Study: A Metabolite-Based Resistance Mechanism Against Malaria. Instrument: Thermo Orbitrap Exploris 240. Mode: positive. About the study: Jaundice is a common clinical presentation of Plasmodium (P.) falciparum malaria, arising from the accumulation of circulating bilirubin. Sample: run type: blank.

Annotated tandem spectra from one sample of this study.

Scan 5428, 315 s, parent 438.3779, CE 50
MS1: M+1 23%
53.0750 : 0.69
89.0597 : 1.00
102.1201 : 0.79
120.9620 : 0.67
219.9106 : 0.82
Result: Not annotated.

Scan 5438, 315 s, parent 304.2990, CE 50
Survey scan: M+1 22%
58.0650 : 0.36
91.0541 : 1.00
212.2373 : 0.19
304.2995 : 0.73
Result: [M]+ of C21H38N: Benzododecinium, CCCCCCCCCCCC[N+](C)(C)Cc1ccccc1, or an isomer much like it.
Peak assignments: 304.2995 = C21H38N+ (precursor); 212.2373 = C14H30N+ (C7H8 lost); 91.0541 = C7H7+; 58.0650 = C3H8N+
Ranked candidates for C21H38N [M]+: 0.97 Benzododecinium, CCCCCCCCCCCC[N+](C)(C)Cc1ccccc1; 0.03 something else

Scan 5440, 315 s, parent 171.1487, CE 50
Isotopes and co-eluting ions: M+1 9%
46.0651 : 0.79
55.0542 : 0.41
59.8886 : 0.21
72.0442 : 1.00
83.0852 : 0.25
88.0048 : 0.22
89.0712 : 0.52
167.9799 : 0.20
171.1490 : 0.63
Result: C9H18N2O, seen as [M+H]+; assigned to 3-Cyclohexyl-1,1-dimethylurea, CN(C)C(=O)NC1CCCCC1.
Peak assignments: 171.1490 = C9H19N2O+ (precursor); 89.0712 = C3H9N2O+ (C6H10 lost); 83.0852 = C6H11+ from *C1CCCCC1; 72.0442 = C3H6NO+ (C6H13N lost); 55.0542 = C4H7+; 46.0651 = C2H8N+
Ranked candidates for C9H18N2O [M+H]+: 0.91 3-Cyclohexyl-1,1-dimethylurea, CN(C)C(=O)NC1CCCCC1; 0.09 something else

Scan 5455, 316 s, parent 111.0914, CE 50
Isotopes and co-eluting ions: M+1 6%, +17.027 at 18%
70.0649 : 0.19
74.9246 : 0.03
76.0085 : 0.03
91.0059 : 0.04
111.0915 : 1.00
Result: Composition C6H11N2+; not identified further.
Peak assignments: 111.0915 = C6H11N2+ (precursor); 70.0649 = C4H8N+ (C2H3N lost)

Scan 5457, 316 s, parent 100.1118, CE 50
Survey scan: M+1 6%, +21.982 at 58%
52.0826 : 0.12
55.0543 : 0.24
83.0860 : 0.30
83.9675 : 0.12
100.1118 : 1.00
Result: Composition C6H14N+; not identified further.
Peak assignments: 100.1118 = C6H14N+ (precursor); 83.0860 = C6H11+ (NH3 lost); 55.0543 = C4H7+ (C2H7N lost)

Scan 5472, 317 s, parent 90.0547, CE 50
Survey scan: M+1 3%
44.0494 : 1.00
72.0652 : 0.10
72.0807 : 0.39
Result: Composition C3H8NO2+; not identified further.
Peak assignments: 44.0494 = C2H6N+ (CH2O2 lost)

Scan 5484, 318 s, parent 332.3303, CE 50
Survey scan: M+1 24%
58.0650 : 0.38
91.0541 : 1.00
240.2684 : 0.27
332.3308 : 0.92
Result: Composition C23H42N+; not identified further. Likely class: Benzene and substituted derivatives.
Peak assignments: 332.3308 = C23H42N+ (precursor); 240.2684 = C16H34N+ (C7H8 lost); 91.0541 = C7H7+; 58.0650 = C3H8N+

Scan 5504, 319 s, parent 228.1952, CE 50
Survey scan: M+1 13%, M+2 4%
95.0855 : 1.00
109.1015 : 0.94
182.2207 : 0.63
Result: Composition C13H26NO2+; not identified further.
Peak assignments: 109.1015 = C8H13+; 95.0855 = C7H11+

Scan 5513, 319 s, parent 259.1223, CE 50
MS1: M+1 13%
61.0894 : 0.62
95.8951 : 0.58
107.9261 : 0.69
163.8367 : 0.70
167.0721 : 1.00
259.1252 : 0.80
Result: Unassigned.

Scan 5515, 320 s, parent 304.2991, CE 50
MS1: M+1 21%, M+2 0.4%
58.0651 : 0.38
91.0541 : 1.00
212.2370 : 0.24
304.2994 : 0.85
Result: [M]+ of C21H38N: Benzododecinium, CCCCCCCCCCCC[N+](C)(C)Cc1ccccc1, or an isomer much like it.
Peak assignments: 304.2994 = C21H38N+ (precursor); 212.2370 = C14H30N+ (C7H8 lost); 91.0541 = C7H7+; 58.0651 = C3H8N+
Ranked candidates for C21H38N [M]+: 0.97 Benzododecinium, CCCCCCCCCCCC[N+](C)(C)Cc1ccccc1; 0.03 something else

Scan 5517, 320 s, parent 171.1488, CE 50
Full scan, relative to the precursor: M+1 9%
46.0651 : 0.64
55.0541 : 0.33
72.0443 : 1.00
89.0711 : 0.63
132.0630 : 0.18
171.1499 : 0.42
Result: C9H18N2O, seen as [M+H]+; assigned to 3-Cyclohexyl-1,1-dimethylurea, CN(C)C(=O)NC1CCCCC1. Likely class: Organic carbonic acids and derivatives.
Peak assignments: 171.1499 = C9H19N2O+ (precursor); 89.0711 = C3H9N2O+ (C6H10 lost); 72.0443 = C3H6NO+ (C6H13N lost); 55.0541 = C4H7+; 46.0651 = C2H8N+
Ranked candidates for C9H18N2O [M+H]+: 0.91 3-Cyclohexyl-1,1-dimethylurea, CN(C)C(=O)NC1CCCCC1; 0.09 something else

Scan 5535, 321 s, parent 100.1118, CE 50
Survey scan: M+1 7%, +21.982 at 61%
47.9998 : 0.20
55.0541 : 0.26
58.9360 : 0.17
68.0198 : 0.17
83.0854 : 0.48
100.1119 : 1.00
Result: Composition C6H14N+; not identified further.
Peak assignments: 100.1119 = C6H14N+ (precursor); 83.0854 = C6H11+ (NH3 lost); 55.0541 = C4H7+ (C2H7N lost)
